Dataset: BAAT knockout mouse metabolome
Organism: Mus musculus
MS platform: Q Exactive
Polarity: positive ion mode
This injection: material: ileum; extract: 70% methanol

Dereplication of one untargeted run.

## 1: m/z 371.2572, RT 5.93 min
strong (>30%): 353.2464 [C24H33O2+ (H2O lost)] 371.2571 [C24H35O3+ precursor]
medium (5-30%): 81.0698 [C6H9+] 95.0854 [C7H11+] 101.0594 [C5H9O2+] 131.0857 [C10H11+] 143.0859 [C11H11+] 145.1013 [C11H13+] 159.1161 [C12H15+] 197.1325 [C15H17+] 211.1477 [C16H19+] 237.1625 252.1871 [C19H24+•] 335.2389
Call: Composition C24H35O3+; not identified further. Class: Steroids and steroid derivatives. May be an in-source fragment.

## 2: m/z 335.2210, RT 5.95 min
strong (>30%): 71.0855 [C5H11+] 99.0803 [C6H11O+] 185.0964 299.2001 [C20H27O2+ (2 H2O lost)] 317.2108 [C20H29O3+ (H2O lost)]
medium (5-30%): 67.0542 [C5H7+] 81.0699 [C6H9+] 93.0697 [C7H9+] 105.0699 [C8H9+] 157.1009 [C12H13+] 183.1169 [C14H15+] 201.1271 [C14H17O+] 281.1905 [C20H25O+ (3 H2O lost)] 335.2213 [C20H31O4+ precursor]
Call: Composition C20H31O4+; not identified further.
Chance of each structure: 0.43 13,14-dihydro-15-keto Prostaglandin E2, CCCCCC(=O)CCC1C(O)CC(=O)C1CC=CCCCC(=O)O as [M+H-H2O]+; 0.09 13,14-dihydro-15-keto Prostaglandin J2, CCCCCC(=O)CCC1C(=O)C=CC1CC=CCCCC(=O)O as [M+H]+; 0.48 not listed

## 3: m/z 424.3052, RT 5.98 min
strong (>30%): 353.2465 [C24H33O2+ (H9NO3 lost)] 371.2571 [C24H35O3+ (2 H2O + NH3 lost)]
medium (5-30%): 95.0854 [C7H11+] 105.0698 [C8H9+] 107.0854 [C8H11+] 143.0854 [C11H11+] 145.1010 [C11H13+] 157.1010 [C12H13+] 159.1166 [C12H15+] 171.1164 [C13H15+] 183.1165 [C14H15+] 197.1322 [C15H17+] 335.2359 [C24H31O+ (H11NO4 lost)] 389.2676
Call: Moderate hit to 3-Dehydrocholic acid, CC12C(O)CC3C(C(O)CC4CC(=O)CCC43C)C1CCC2C(C)CCC(=O)O; C24H38O5 as [M+NH4]+. The formula is firmer than the structure.
